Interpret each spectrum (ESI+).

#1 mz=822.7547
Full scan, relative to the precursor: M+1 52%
57.086 16
66.039 17
71.085 21 C5H11+
75.907 17
81.057 19
92.010 27
95.085 21 C7H11+
111.999 18
130.012 17 C4H4NO4+
359.787 21
507.195 25
549.485 100 C35H65O4+
551.499 34
690.337 21
Annotation: [M+NH4]+ of TG 48:1, C51H96O6 (rule-based lipid annotation). Retention time: 3.0 min. CE 30.

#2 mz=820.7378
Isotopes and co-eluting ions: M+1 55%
57.070 11 C4H9+
61.054 4
67.054 10 C5H7+
69.070 14 C5H9+
71.085 12 C5H11+
81.070 23 C6H9+
83.085 16 C6H11+
85.101 7 C6H13+
93.070 5 C7H9+
95.085 20 C7H11+
97.101 13 C7H13+
107.085 5 C8H11+
109.101 12 C8H13+
111.116 6 C8H15+
121.101 13 C9H13+
123.116 9 C9H15+
135.116 11 C10H15+
137.132 5 C10H17+
149.132 6 C11H17+
219.211 4 C16H27+
237.221 15 C16H29O+
239.236 5 C16H31O+
311.257 3
521.454 7 C33H61O4+
547.469 49 C35H63O4+
548.475 5
549.485 100 C35H65O4+
575.501 5 C37H67O4+
Annotation: Lipid: TG 48:2 (C51H94O6, [M+NH4]+). Retention time: 1.0 min. CE 30.

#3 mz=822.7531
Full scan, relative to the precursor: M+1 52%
57.070 19 C4H9+
61.054 4
67.054 10 C5H7+
69.070 14 C5H9+
71.085 20 C5H11+
81.070 23 C6H9+
83.085 18 C6H11+
85.101 16 C6H13+
95.085 28 C7H11+
97.101 13 C7H13+
109.101 16 C8H13+
111.116 5 C8H15+
121.101 9 C9H13+
123.116 11 C9H15+
135.117 9 C10H15+
137.132 6 C10H17+
149.132 4
237.221 7 C16H29O+
239.236 10 C16H31O+
313.272 4
523.467 6
548.475 4
549.485 100 C35H65O4+
550.492 8
551.499 50
577.518 5 C37H69O4+
Annotation: Level 3: TG 48:1 | C51H96O6 | [M+NH4]+. Sum composition; the individual chains are not resolved. Retention time: 1.0 min. CE 30.

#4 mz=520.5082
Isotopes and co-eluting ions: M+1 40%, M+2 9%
74.096 9 C4H12N+
82.065 3
92.009 3
252.268 13 C17H34N+
264.268 100 C18H34N+
282.278 14 C18H36NO+
Annotation: Lipid: Cer 18:1;O2/16:0 (C34H67NO3, [M+H-H2O]+). Double-bond positions are not determined. Retention time: 19.4 min. CE 30.

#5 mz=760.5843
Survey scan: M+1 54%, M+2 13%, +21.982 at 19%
86.096 7 C5H12N+
124.999 3
184.073 100 C5H15NO4P+
Annotation: phosphatidylcholine; PC 34:1; C42H82NO8P; [M+H]+. Sum composition; the individual chains are not resolved. Retention time: 1.0 min. CE 30.

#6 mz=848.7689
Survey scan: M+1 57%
67.054 36 C5H7+
69.070 53 C5H9+
71.085 38 C5H11+
79.055 9 C6H7+
81.070 68 C6H9+
83.085 57 C6H11+
85.065 7 C5H9O+
85.101 22 C6H13+
92.007 9
93.070 17 C7H9+
95.085 88 C7H11+
97.101 35 C7H13+
107.086 17 C8H11+
109.101 45 C8H13+
111.117 15 C8H15+
121.101 41 C9H13+
123.117 21 C9H15+
135.117 30 C10H15+
137.133 17 C10H17+
149.133 11 C11H17+
163.148 7 C12H19+
237.221 19 C16H29O+
239.237 7 C16H31O+
265.254 14
549.489 85
575.503 90 C37H67O4+
577.516 100 C37H69O4+
743.763 7 C51H99O2+ (C2H3NO4 lost)
Annotation: Level 3: TG 50:2 | C53H98O6 | [M+NH4]+. Retention time: 1.0 min. CE 30.

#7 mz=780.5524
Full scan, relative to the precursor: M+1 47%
86.096 9 C5H12N+
125.000 4 C2H6O4P+
184.073 100 C5H15NO4P+
Annotation: Likely formula C44H78NO8P ([M+H]+, ion C44H79NO8P+). Likely class: Glycerophospholipids. Confidence 1.00. Retention time: 18.7 min. CE 30.

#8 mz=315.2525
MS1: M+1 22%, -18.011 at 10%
67.054 6 C5H7+
69.070 8 C5H9+
81.070 12 C6H9+
95.086 8 C7H11+
97.101 10 C7H13+
107.085 8 C8H11+
121.101 44 C9H13+ (C9H22O4 lost)
139.111 80 C9H15O+ (C9H20O3 lost)
149.096 13 C10H13O+ (C8H22O3 lost)
157.123 12 C9H17O2+ (*CCCCC(=O)OCCCC)
185.116 9 C10H17O3+ (C8H18O lost)
203.128 100 C10H19O4+ (C8H16 lost)
214.780 6
215.044 9
256.857 7
259.190 9 C14H27O4+ (*OC(=O)CCCCCCCCC(=O)OCCCC)
263.771 7
264.745 7
Annotation: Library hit: Dibutyl sebacate; C18H34O4; [M+H]+; CCCCOC(=O)CCCCCCCCC(=O)OCCCC. (Lipids and lipid-like molecules > Fatty Acyls). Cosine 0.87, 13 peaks. Retention time: 10.6 min. CE 30.

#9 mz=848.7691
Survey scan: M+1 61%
61.084 22
67.054 36 C5H7+
68.011 20
69.070 55 C5H9+
71.085 49 C5H11+
81.070 51 C6H9+
83.085 62 C6H11+
85.101 30 C6H13+
95.085 100 C7H11+
97.101 28 C7H13+
107.085 28 C8H11+
109.101 50 C8H13+
121.101 49 C9H13+
123.116 25 C9H15+
549.486 48 C35H65O4+
561.552 25
575.500 33 C37H67O4+
577.515 53
689.239 29
Annotation: Level 3: TG 50:2 | C53H98O6 | [M+NH4]+. Sum composition; the individual chains are not resolved. Retention time: 14.9 min. CE 30.

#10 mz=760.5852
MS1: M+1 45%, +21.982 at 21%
86.096 12 C5H12N+
92.008 4
184.073 100 C5H15NO4P+
428.480 3
696.486 4
Annotation: Level 3: PC 34:1 | C42H82NO8P | [M+H]+. Sum composition; the individual chains are not resolved. Retention time: 2.1 min. CE 30.

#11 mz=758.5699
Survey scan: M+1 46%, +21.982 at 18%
83.958 7
86.096 9 C5H12N+
181.143 7
184.073 100 C5H15NO4P+
245.825 7
269.828 7
363.821 7
464.000 7
526.005 8
594.552 7
601.480 8
689.481 7
Annotation: [M+H]+ of PC 34:2, C42H80NO8P (rule-based lipid annotation). Retention time: 1.6 min. CE 30.

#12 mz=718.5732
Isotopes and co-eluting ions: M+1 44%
86.096 7 C5H12N+
125.000 4
184.073 100 C5H15NO4P+
577.518 10 C37H69O4+ (C3H12NO3P lost)
Annotation: Level 3: PC O-32:1 | C40H80NO7P | [M+H]+. Retention time: 20.4 min. CE 30.

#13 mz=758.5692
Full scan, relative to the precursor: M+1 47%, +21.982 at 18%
86.096 12 C5H12N+
86.939 6
92.009 8
184.073 100 C5H15NO4P+
225.087 6
Annotation: Fragments are those of a phosphatidylcholine. Mass fits PC 34:2, C42H80NO8P, as [M+H]+. Sum composition; the individual chains are not resolved. Retention time: 1.2 min. CE 30.

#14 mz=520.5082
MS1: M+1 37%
82.065 3
252.268 10 C17H34N+
264.268 100 C18H34N+
282.278 12 C18H36NO+
Annotation: ceramide; Cer 18:1;O2/16:0; C34H67NO3; [M+H-H2O]+. Retention time: 20.2 min. CE 30.

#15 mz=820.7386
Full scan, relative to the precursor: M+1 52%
57.070 52 C4H9+
67.054 53 C5H7+
69.070 63 C5H9+
71.085 63 C5H11+
79.054 17 C6H7+
81.070 91 C6H9+
83.085 89 C6H11+
85.101 39 C6H13+
92.009 11
93.070 26 C7H9+
95.085 100 C7H11+
97.101 54 C7H13+
107.085 26 C8H11+
109.101 57 C8H13+
111.117 16 C8H15+
121.101 78 C9H13+
123.117 26 C9H15+
135.117 64 C10H15+
137.132 31 C10H17+
149.133 22 C11H17+
151.148 12 C11H19+
219.210 20 C16H27+
237.221 23 C16H29O+
265.261 11
547.467 20
549.417 12
549.486 98 C35H65O4+
749.093 11
Annotation: Level 3: TG 48:2 | C51H94O6 | [M+NH4]+. Retention time: 1.5 min. CE 30.

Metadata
Species: Mus musculus
Instrument: Thermo Q Exactive Orbitrap
Preparation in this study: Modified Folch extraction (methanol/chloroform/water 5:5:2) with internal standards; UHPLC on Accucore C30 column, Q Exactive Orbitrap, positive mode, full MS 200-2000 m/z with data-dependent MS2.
Sample metadata: time: 96 h; genotype: wild type; dose: 100 uM; material: differentiated adipocytes (cultured cells); strain: 3T3-L1; treatment: even-chain fatty acid mix (FA 16:0, FA 16:1(9Z))
Dataset: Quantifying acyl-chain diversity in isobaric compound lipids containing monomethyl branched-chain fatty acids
